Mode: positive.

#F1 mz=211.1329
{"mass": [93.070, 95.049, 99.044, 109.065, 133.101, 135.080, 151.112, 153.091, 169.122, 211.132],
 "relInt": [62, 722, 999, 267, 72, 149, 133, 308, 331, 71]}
The ion is C12H19O3+. tR 3.7 min.
Annotated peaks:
- m/z 211.132 C12H19O3+ (precursor)
- m/z 169.122 C10H17O2+ loss of C2H2O
- m/z 153.091 C9H13O2+ loss of C3H6O
- m/z 151.112 C10H15O+ loss of C2H4O2
- m/z 135.080 C9H11O+ loss of C3H8O2
- m/z 133.101 C10H13+ loss of C2H6O3
- m/z 109.065 C7H9O+ loss of C5H10O2
- m/z 99.044 C5H7O2+ loss of C7H12O
- m/z 95.049 C6H7O+ loss of C6H12O2
- m/z 93.070 C7H9+ loss of C5H10O3

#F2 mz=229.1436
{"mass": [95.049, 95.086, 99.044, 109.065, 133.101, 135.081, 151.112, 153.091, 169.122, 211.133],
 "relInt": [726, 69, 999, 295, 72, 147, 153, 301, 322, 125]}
Ion C12H21O4+, likely [M+H]+ of C12H20O4; structure open. tR 3.7 min.
Annotated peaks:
- m/z 211.133 C12H19O3+ loss of H2O
- m/z 169.122 C10H17O2+ loss of C2H4O2
- m/z 153.091 C9H13O2+ loss of C3H8O2
- m/z 151.112 C10H15O+ loss of C2H6O3
- m/z 135.081 C9H11O+ loss of C3H10O3
- m/z 133.101 C10H13+ loss of C2H8O4
- m/z 109.065 C7H9O+ loss of C5H12O3
- m/z 99.044 C5H7O2+ loss of C7H14O2
- m/z 95.086 C7H11+ loss of C5H10O4
- m/z 95.049 C6H7O+ loss of C6H14O3

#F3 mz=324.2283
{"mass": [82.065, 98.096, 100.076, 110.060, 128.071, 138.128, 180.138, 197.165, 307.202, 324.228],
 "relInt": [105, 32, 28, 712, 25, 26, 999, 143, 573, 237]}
The ion is C17H30N3O3+. tR 3.7 min.
Annotated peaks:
- m/z 324.228 C17H30N3O3+ (precursor)
- m/z 307.202 C17H27N2O3+ loss of NH3
- m/z 197.165 C11H21N2O+ loss of C6H9NO2
- m/z 180.138 C11H18NO+ loss of C6H12N2O2
- m/z 110.060 C6H8NO+
- m/z 82.065 C5H8N+

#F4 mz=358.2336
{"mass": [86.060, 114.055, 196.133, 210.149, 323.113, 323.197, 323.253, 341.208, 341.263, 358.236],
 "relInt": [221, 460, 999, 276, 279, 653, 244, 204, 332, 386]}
Tentative composition C17H32N3O5+. tR 3.8 min.
Annotated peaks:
- m/z 358.236 C17H32N3O5+ (precursor)
- m/z 341.208 C17H29N2O5+ loss of NH3
- m/z 323.197 C17H27N2O4+ loss of H2O + NH3
- m/z 210.149 C12H20NO2+ loss of C5H12N2O3
- m/z 196.133 C11H18NO2+ loss of C6H14N2O3
- m/z 114.055 C5H8NO2+
- m/z 86.060 C4H8NO+

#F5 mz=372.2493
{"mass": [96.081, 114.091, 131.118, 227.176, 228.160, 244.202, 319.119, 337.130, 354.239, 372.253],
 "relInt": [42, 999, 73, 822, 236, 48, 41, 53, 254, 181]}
Ion C18H34N3O5+, likely [M+H]+ of C18H33N3O5; structure open. tR 3.8 min.
Annotated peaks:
- m/z 372.253 C18H34N3O5+ (precursor)
- m/z 354.239 C18H32N3O4+ loss of H2O
- m/z 244.202 C12H26N3O2+ loss of C6H8O3
- m/z 228.160 C12H22NO3+ loss of C6H12N2O2
- m/z 227.176 C12H23N2O2+ loss of C6H11NO3
- m/z 131.118 C6H15N2O+
- m/z 114.091 C6H12NO+
- m/z 96.081 C6H10N+

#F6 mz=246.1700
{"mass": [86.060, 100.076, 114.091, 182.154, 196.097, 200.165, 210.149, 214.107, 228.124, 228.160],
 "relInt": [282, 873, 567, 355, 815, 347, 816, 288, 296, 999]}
The ion is C12H24NO4+. tR 3.8 min.
Annotated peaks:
- m/z 228.160 C12H22NO3+ loss of H2O
- m/z 210.149 C12H20NO2+ loss of 2 H2O
- m/z 200.165 C11H22NO2+ loss of CH2O2
- m/z 182.154 C11H20NO+ loss of CH2O2 + H2O
- m/z 114.091 C6H12NO+ loss of C6H12O3
- m/z 100.076 C5H10NO+ loss of C7H14O3
- m/z 86.060 C4H8NO+ loss of C8H16O3

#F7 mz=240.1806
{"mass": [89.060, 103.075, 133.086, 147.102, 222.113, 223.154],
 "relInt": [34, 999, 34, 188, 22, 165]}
Best structure, with high confidence: Tetraglyme, COCCOCCOCCOCCOC (C10H22O5, [M+NH4]+). Class: Organooxygen compounds. tR 3.8 min.
Annotated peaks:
- m/z 223.154 C10H23O5+ loss of NH3
- m/z 147.102 C7H15O3+ from *CCOCCOCCOC
- m/z 103.075 C5H11O2+ from *CCOCCOC
Ranked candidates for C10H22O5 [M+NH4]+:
- Tetraglyme, COCCOCCOCCOCCOC: 97%
- none of these: 3%

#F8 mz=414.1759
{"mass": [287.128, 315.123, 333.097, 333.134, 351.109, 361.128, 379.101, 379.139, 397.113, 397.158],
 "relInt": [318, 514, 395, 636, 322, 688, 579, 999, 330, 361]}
Ion C19H28NO9+, likely [M+NH4]+ of C19H24O9; structure open. tR 3.8 min.
Annotated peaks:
- m/z 379.139 C19H23O8+ loss of H2O + NH3
- m/z 361.128 C19H21O7+ loss of 2 H2O + NH3
- m/z 351.109 C17H19O8+ loss of C2H9NO
- m/z 333.134 C18H21O6+ loss of CH7NO3
- m/z 333.097 C17H17O7+ loss of C2H11NO2
- m/z 315.123 C18H19O5+ loss of CH9NO4
- m/z 287.128 C17H19O4+ loss of C2H9NO5

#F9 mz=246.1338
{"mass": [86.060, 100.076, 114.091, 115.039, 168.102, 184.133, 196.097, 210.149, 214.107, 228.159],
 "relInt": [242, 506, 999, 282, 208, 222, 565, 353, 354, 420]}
Ion C11H20NO5+, likely [M+H]+ of C11H19NO5; structure open. Class: Fatty Acyls. tR 3.9 min.
Annotated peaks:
- m/z 214.107 C10H16NO4+ loss of CH4O
- m/z 196.097 C10H14NO3+ loss of CH6O2
- m/z 184.133 C10H18NO2+ loss of CH2O3
- m/z 168.102 C9H14NO2+ loss of C2H6O3
- m/z 115.039 C5H7O3+ loss of C6H13NO2
- m/z 114.091 C6H12NO+ loss of C5H8O4
- m/z 100.076 C5H10NO+ loss of C6H10O4
- m/z 86.060 C4H8NO+ loss of C7H12O4
Ranked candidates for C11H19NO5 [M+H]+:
- 6-[(4-methoxy-4-oxobutanoyl)amino]hexanoic acid, COC(=O)CCC(=O)NCCCCCC(=O)O: 16%
- 6-(4-carboxybutanoylamino)hexanoic acid, O=C(O)CCCCCNC(=O)CCCC(=O)O (in silico): 3%
- none of these: 81%

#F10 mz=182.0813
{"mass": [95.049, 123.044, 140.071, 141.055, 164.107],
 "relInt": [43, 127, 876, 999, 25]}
The ion is C9H12NO3+. tR 3.9 min.
Annotated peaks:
- m/z 141.055 C7H9O3+ loss of C2H3N
- m/z 140.071 C7H10NO2+ loss of C2H2O
- m/z 123.044 C7H7O2+ loss of C2H5NO
- m/z 95.049 C6H7O+ loss of C3H5NO2

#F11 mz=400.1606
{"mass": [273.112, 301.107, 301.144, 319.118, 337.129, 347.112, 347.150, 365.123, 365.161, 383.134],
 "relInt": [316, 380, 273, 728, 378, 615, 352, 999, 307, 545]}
The ion is C18H26NO9+. tR 3.9 min.
Annotated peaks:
- m/z 383.134 C18H23O9+ loss of NH3
- m/z 365.123 C18H21O8+ loss of H2O + NH3
- m/z 347.112 C18H19O7+ loss of 2 H2O + NH3
- m/z 337.129 C17H21O7+ loss of CH5NO2
- m/z 319.118 C17H19O6+ loss of CH7NO3
- m/z 301.107 C17H17O5+ loss of CH9NO4
- m/z 273.112 C16H17O4+ loss of C2H9NO5

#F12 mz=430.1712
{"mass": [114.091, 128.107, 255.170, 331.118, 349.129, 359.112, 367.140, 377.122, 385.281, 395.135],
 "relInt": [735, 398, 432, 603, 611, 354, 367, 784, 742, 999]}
The ion is C19H28NO10+. tR 3.9 min.
Annotated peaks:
- m/z 395.135 C19H23O9+ loss of H2O + NH3
- m/z 359.112 C19H19O7+ loss of H9NO3
- m/z 349.129 C18H21O7+ loss of CH7NO3
- m/z 331.118 C18H19O6+ loss of CH9NO4

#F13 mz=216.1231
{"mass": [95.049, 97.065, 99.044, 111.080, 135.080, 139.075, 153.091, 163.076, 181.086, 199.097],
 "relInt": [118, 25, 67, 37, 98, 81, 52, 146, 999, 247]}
The ion is C10H18NO4+. tR 3.9 min.
Annotated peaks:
- m/z 199.097 C10H15O4+ loss of NH3
- m/z 181.086 C10H13O3+ loss of H2O + NH3
- m/z 163.076 C10H11O2+ loss of 2 H2O + NH3
- m/z 153.091 C9H13O2+ loss of CH5NO2
- m/z 139.075 C8H11O2+ loss of C2H7NO2
- m/z 135.080 C9H11O+ loss of CH7NO3
- m/z 99.044 C5H7O2+ loss of C5H11NO2
- m/z 95.049 C6H7O+ loss of C4H11NO3

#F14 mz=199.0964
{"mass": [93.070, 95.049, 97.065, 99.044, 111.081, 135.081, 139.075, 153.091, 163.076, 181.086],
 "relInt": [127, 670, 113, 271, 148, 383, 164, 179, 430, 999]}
The ion is C10H15O4+. tR 3.9 min.
Annotated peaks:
- m/z 181.086 C10H13O3+ loss of H2O
- m/z 163.076 C10H11O2+ loss of 2 H2O
- m/z 153.091 C9H13O2+ loss of CH2O2
- m/z 139.075 C8H11O2+ loss of C2H4O2
- m/z 135.081 C9H11O+ loss of CH2O2 + H2O
- m/z 111.081 C7H11O+ loss of C3H4O3
- m/z 99.044 C5H7O2+ loss of C5H8O2
- m/z 97.065 C6H9O+ loss of C4H6O3
- m/z 95.049 C6H7O+ loss of C4H8O3
- m/z 93.070 C7H9+ loss of C3H6O4

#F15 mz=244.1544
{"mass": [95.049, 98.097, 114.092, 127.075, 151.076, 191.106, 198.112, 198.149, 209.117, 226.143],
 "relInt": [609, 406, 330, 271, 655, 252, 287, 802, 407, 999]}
The ion is C12H22NO4+. tR 3.9 min.
Annotated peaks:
- m/z 226.143 C12H20NO3+ loss of H2O
- m/z 209.117 C12H17O3+ loss of H2O + NH3
- m/z 198.149 C11H20NO2+ loss of CH2O2
- m/z 198.112 C10H16NO3+ loss of C2H6O
- m/z 191.106 C12H15O2+ loss of 2 H2O + NH3
- m/z 151.076 C9H11O2+ loss of C3H11NO2
- m/z 127.075 C7H11O2+ loss of C5H11NO2
- m/z 114.092 C6H12NO+ loss of C6H10O3
- m/z 98.097 C6H12N+ loss of C6H10O4
- m/z 95.049 C6H7O+ loss of C6H15NO3

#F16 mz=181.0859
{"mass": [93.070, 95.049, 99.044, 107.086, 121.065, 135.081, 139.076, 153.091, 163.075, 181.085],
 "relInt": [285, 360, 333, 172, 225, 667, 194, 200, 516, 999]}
The ion is C10H13O3+. Possibly formed in the source. tR 3.9 min.
Annotated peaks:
- m/z 181.085 C10H13O3+ (precursor)
- m/z 163.075 C10H11O2+ loss of H2O
- m/z 153.091 C9H13O2+ loss of CO
- m/z 139.076 C8H11O2+ loss of C2H2O
- m/z 135.081 C9H11O+ loss of CH2O2
- m/z 121.065 C8H9O+ loss of C2H4O2
- m/z 107.086 C8H11+ loss of C2H2O3
- m/z 99.044 C5H7O2+ loss of C5H6O
- m/z 95.049 C6H7O+ loss of C4H6O2
- m/z 93.070 C7H9+ loss of C3H4O3

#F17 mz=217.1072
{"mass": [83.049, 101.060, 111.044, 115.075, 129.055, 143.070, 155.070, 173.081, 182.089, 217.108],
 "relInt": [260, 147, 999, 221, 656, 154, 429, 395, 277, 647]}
Tentative composition C10H17O5+. tR 3.9 min.
Annotated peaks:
- m/z 217.108 C10H17O5+ (precursor)
- m/z 173.081 C8H13O4+ loss of C2H4O
- m/z 155.070 C8H11O3+ loss of C2H6O2
- m/z 143.070 C7H11O3+ loss of C3H6O2
- m/z 129.055 C6H9O3+ loss of C4H8O2
- m/z 115.075 C6H11O2+ loss of C4H6O3
- m/z 111.044 C6H7O2+ loss of C4H10O3
- m/z 101.060 C5H9O2+ loss of C5H8O3
- m/z 83.049 C5H7O+ loss of C5H10O4

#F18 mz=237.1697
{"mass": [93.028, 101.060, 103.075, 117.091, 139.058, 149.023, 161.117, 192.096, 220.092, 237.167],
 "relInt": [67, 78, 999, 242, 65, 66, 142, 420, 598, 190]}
Ion C11H25O5+, likely [M+H]+ of C11H24O5; structure open. Class: Organooxygen compounds. tR 4.0 min.
Annotated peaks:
- m/z 161.117 C8H17O3+ loss of C3H8O2
- m/z 117.091 C6H13O2+ loss of C5H12O3
- m/z 103.075 C5H11O2+ loss of C6H14O3
- m/z 101.060 C5H9O2+ loss of C6H16O3

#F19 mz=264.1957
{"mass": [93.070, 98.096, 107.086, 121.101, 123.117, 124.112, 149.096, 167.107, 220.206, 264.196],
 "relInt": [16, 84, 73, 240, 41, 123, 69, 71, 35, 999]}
The ion is C16H26NO2+. tR 4.0 min.
Annotated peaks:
- m/z 264.196 C16H26NO2+ (precursor)
- m/z 220.206 C15H26N+ loss of CO2
- m/z 167.107 C10H15O2+ loss of C6H11N
- m/z 149.096 C10H13O+ loss of C6H13NO
- m/z 124.112 C8H14N+ loss of C8H12O2
- m/z 123.117 C9H15+ loss of C7H11NO2
- m/z 121.101 C9H13+ loss of C7H13NO2
- m/z 107.086 C8H11+ loss of C8H15NO2
- m/z 98.096 C6H12N+ loss of C10H14O2
- m/z 93.070 C7H9+ loss of C9H17NO2

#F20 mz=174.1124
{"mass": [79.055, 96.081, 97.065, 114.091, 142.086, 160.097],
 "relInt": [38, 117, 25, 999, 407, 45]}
Ion C8H16NO3+, likely [M+H]+ of C8H15NO3; structure open. tR 4.0 min.
Annotated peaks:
- m/z 160.097 C7H14NO3+ loss of CH2
- m/z 142.086 C7H12NO2+ loss of CH4O
- m/z 114.091 C6H12NO+ loss of C2H4O2
- m/z 96.081 C6H10N+ loss of C2H6O3

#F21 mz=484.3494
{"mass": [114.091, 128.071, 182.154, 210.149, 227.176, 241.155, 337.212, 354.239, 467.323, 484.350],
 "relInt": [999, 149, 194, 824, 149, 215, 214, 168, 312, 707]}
Ion C24H46N5O5+, likely [M+H]+ of C24H45N5O5; structure open. tR 4.0 min.
Annotated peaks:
- m/z 484.350 C24H46N5O5+ (precursor)
- m/z 467.323 C24H43N4O5+ loss of NH3
- m/z 354.239 C18H32N3O4+ loss of C6H14N2O
- m/z 337.212 C18H29N2O4+ loss of C6H17N3O
- m/z 241.155 C12H21N2O3+
- m/z 227.176 C12H23N2O2+
- m/z 210.149 C12H20NO2+
- m/z 182.154 C11H20NO+
- m/z 128.071 C6H10NO2+
- m/z 114.091 C6H12NO+

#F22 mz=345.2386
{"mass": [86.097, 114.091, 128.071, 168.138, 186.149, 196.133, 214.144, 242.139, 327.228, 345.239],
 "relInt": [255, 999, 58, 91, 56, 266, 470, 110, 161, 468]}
Ion C17H33N2O5+, likely [M+H]+ of C17H32N2O5; structure open. Class: Fatty Acyls. tR 4.1 min.
Annotated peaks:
- m/z 345.239 C17H33N2O5+ (precursor)
- m/z 327.228 C17H31N2O4+ loss of H2O
- m/z 242.139 C12H20NO4+ loss of C5H13NO
- m/z 214.144 C11H20NO3+ loss of C6H13NO2
- m/z 196.133 C11H18NO2+ loss of C6H15NO3
- m/z 186.149 C10H20NO2+ loss of C7H13NO3
- m/z 168.138 C10H18NO+ loss of C7H15NO4
- m/z 128.071 C6H10NO2+
- m/z 114.091 C6H12NO+
- m/z 86.097 C5H12N+

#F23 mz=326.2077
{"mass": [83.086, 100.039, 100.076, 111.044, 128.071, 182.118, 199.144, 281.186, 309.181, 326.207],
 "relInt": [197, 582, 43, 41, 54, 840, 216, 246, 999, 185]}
The ion is C16H28N3O4+. Class: Carboxylic acids and derivatives. tR 4.1 min.
Annotated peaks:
- m/z 326.207 C16H28N3O4+ (precursor)
- m/z 309.181 C16H25N2O4+ loss of NH3
- m/z 281.186 C15H25N2O3+ loss of CH3NO
- m/z 199.144 C10H19N2O2+ loss of C6H9NO2
- m/z 182.118 C10H16NO2+ loss of C6H12N2O2
- m/z 128.071 C6H10NO2+ loss of C10H18N2O2
- m/z 111.044 C6H7O2+
- m/z 100.076 C5H10NO+
- m/z 100.039 C4H6NO2+
- m/z 83.086 C6H11+

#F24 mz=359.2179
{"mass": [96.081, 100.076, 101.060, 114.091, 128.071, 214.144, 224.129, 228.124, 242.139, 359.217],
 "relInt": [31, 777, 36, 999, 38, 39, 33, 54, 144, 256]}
Ion C17H31N2O6+, likely [M+H]+ of C17H30N2O6; structure open. Class: Carboxylic acids and derivatives. tR 4.1 min.
Annotated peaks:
- m/z 359.217 C17H31N2O6+ (precursor)
- m/z 242.139 C12H20NO4+ loss of C5H11NO2
- m/z 228.124 C11H18NO4+ loss of C6H13NO2
- m/z 114.091 C6H12NO+
- m/z 100.076 C5H10NO+
Ranked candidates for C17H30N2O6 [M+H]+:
- O=C(O)CCCCCNC(=O)CCCCC(=O)NCCCCC(=O)O (in silico): 15%
- none of these: 85%

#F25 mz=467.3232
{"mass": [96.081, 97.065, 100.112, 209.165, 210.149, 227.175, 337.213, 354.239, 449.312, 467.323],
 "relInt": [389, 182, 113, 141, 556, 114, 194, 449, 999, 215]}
Ion C24H43N4O5+, likely [M+H]+ of C24H42N4O5; structure open. Class: Lactams. tR 4.1 min.
Annotated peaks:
- m/z 467.323 C24H43N4O5+ (precursor)
- m/z 449.312 C24H41N4O4+ loss of H2O
- m/z 354.239 C18H32N3O4+ loss of C6H11NO
- m/z 337.213 C18H29N2O4+ loss of C6H14N2O
- m/z 227.175 C12H23N2O2+
- m/z 210.149 C12H20NO2+
- m/z 209.165 C12H21N2O+
- m/z 100.112 C6H14N+
- m/z 97.065 C6H9O+
- m/z 96.081 C6H10N+

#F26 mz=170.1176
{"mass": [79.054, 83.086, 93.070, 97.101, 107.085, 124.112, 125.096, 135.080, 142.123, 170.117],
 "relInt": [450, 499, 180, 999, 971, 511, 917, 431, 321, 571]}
The ion is C9H16NO2+. tR 4.1 min.
Annotated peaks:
- m/z 170.117 C9H16NO2+ (precursor)
- m/z 142.123 C8H16NO+ loss of CO
- m/z 135.080 C9H11O+ loss of H2O + NH3
- m/z 125.096 C8H13O+ loss of CH3NO
- m/z 124.112 C8H14N+ loss of CH2O2
- m/z 107.085 C8H11+ loss of CH5NO2
- m/z 97.101 C7H13+ loss of C2H3NO2
- m/z 93.070 C7H9+ loss of C2H7NO2
- m/z 83.086 C6H11+ loss of C3H5NO2
- m/z 79.054 C6H7+ loss of C3H9NO2

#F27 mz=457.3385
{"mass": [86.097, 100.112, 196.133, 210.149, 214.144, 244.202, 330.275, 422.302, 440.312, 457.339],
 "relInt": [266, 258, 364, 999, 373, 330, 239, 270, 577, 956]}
Ion C23H45N4O5+, likely [M+H]+ of C23H44N4O5; structure open. tR 4.2 min.
Annotated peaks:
- m/z 457.339 C23H45N4O5+ (precursor)
- m/z 440.312 C23H42N3O5+ loss of NH3
- m/z 422.302 C23H40N3O4+ loss of H2O + NH3
- m/z 330.275 C17H36N3O3+ loss of C6H9NO2
- m/z 244.202 C12H26N3O2+
- m/z 214.144 C11H20NO3+
- m/z 210.149 C12H20NO2+
- m/z 196.133 C11H18NO2+
- m/z 100.112 C6H14N+
- m/z 86.097 C5H12N+

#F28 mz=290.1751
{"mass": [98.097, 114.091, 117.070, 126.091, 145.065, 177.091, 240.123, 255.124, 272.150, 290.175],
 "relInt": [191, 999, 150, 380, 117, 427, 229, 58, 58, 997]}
The ion is C17H24NO3+. tR 4.2 min.
Annotated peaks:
- m/z 290.175 C17H24NO3+ (precursor)
- m/z 177.091 C11H13O2+ loss of C6H11NO
- m/z 145.065 C10H9O+ loss of C7H15NO2
- m/z 126.091 C7H12NO+ loss of C10H12O2
- m/z 117.070 C9H9+ loss of C8H15NO3
- m/z 114.091 C6H12NO+ loss of C11H12O2
- m/z 98.097 C6H12N+ loss of C11H12O3

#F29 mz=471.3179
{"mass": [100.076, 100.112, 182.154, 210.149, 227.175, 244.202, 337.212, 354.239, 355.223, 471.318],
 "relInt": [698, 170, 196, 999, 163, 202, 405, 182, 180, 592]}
Ion C23H43N4O6+, likely [M+H]+ of C23H42N4O6; structure open. tR 4.2 min.
Annotated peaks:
- m/z 471.318 C23H43N4O6+ (precursor)
- m/z 355.223 C18H31N2O5+ loss of C5H12N2O
- m/z 354.239 C18H32N3O4+ loss of C5H11NO2
- m/z 337.212 C18H29N2O4+ loss of C5H14N2O2
- m/z 244.202 C12H26N3O2+
- m/z 227.175 C12H23N2O2+
- m/z 210.149 C12H20NO2+
- m/z 182.154 C11H20NO+
- m/z 100.112 C6H14N+
- m/z 100.076 C5H10NO+

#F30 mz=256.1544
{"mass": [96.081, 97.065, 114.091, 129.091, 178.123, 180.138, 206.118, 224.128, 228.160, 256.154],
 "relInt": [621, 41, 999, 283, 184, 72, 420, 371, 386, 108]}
The ion is C13H22NO4+. Class: Fatty Acyls. tR 4.2 min.
Annotated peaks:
- m/z 256.154 C13H22NO4+ (precursor)
- m/z 228.160 C12H22NO3+ loss of CO
- m/z 224.128 C12H18NO3+ loss of CH4O
- m/z 206.118 C12H16NO2+ loss of CH6O2
- m/z 180.138 C11H18NO+ loss of C2H4O3
- m/z 178.123 C11H16NO+ loss of C2H6O3
- m/z 129.091 C7H13O2+ loss of C6H9NO2
- m/z 114.091 C6H12NO+ loss of C7H10O3
- m/z 97.065 C6H9O+ loss of C7H13NO3
- m/z 96.081 C6H10N+ loss of C7H12O4

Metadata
Source given for the study: environmental samples
Instrument: Q Exactive
Study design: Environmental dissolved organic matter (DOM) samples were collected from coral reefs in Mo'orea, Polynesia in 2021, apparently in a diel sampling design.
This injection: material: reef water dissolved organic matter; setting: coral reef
Data set: Moorea2021 Diel PearlJam Recharge
Accession: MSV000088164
